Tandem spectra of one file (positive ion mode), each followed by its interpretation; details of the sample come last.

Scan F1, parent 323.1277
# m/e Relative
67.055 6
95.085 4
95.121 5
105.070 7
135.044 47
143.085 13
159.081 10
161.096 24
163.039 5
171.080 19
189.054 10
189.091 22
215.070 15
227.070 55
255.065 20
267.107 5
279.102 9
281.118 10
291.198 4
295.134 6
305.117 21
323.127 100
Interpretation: Ion formula C20H19O4+; adduct and structure open. Confidence 0.99. It comes off at 7.5 min.
Fragment ions: 67.055 = C5H7+; 95.085 = C7H11+; 105.070 = C8H9+; 135.044 = C8H7O2+; 143.085 = C11H11+; 159.081 = C11H11O+; 161.096 = C11H13O+; 163.039 = C9H7O3+; 171.080 = C12H11O+; 189.054 = C11H9O3+; 189.091 = C12H13O2+; 215.070 = C13H11O3+; 227.070 = C14H11O3+ (loss of C6H8O); 255.065 = C15H11O4+ (loss of C5H8); 279.102 = C18H15O3+ (loss of C2H4O); 281.118 = C18H17O3+ (loss of C2H2O); 295.134 = C19H19O3+ (loss of CO); 305.117 = C20H17O3+ (loss of H2O); 323.127 = precursor

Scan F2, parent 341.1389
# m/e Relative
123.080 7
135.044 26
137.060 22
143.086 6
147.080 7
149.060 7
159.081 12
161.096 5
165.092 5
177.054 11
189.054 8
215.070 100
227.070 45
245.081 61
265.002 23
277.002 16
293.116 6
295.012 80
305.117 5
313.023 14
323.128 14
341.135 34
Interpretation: Ion formula C20H21O5+; adduct and structure open. Confidence 0.99. It comes off at 7.2 min.
Fragment ions: 123.080 = C8H11O+; 135.044 = C8H7O2+; 137.060 = C8H9O2+; 143.086 = C11H11+; 147.080 = C10H11O+; 149.060 = C9H9O2+; 159.081 = C11H11O+; 161.096 = C11H13O+; 165.092 = C10H13O2+; 177.054 = C10H9O3+; 189.054 = C11H9O3+; 215.070 = C13H11O3+; 227.070 = C14H11O3+; 245.081 = C14H13O4+ (loss of C6H8O); 293.116 = C19H17O3+ (loss of CH4O2); 305.117 = C20H17O3+ (loss of 2 H2O); 323.128 = C20H19O4+ (loss of H2O); 341.135 = precursor

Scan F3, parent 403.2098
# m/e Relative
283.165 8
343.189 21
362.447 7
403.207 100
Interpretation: Ion formula C21H32NaO6+; adduct and structure open. Confidence 0.96. It comes off at 7.2 min.

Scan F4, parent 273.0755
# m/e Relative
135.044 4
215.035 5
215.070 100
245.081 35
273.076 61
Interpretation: Ion formula C15H13O5+; adduct and structure open. Likely class: Kavalactones. Confidence 0.98. It comes off at 7.6 min.
Fragment ions: 135.044 = C8H7O2+; 215.035 = C12H7O4+ (loss of C3H6O); 215.070 = C13H11O3+ (loss of C2H2O2); 245.081 = C14H13O4+ (loss of CO); 273.076 = precursor

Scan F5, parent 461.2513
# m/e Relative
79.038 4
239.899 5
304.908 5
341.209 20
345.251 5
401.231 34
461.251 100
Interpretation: Ion formula C24H38NaO7+; adduct and structure open. Confidence 0.95. It comes off at 7.2 min.
Candidates for C24H38O7 [M+Na]+, with the chance of each: klysimplexin E, C=C1CC2OC(C3C(C(C)C)C(O)CC(C)(OC(C)=O)C23)C(C)(OC(C)=O)CCC1O (16%); something else (84%)
Fragment ions: 79.038 = C2H7O3+; 341.209 = C20H30NaO3+; 461.251 = precursor

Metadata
MS platform: Q Exactive
Preparation in this study: Natural product library plates analysed by LC-MS/MS, Q Exactive, positive ionisation mode.
Sample: method: Q Exactive, positive mode; material: natural product library plate
Study: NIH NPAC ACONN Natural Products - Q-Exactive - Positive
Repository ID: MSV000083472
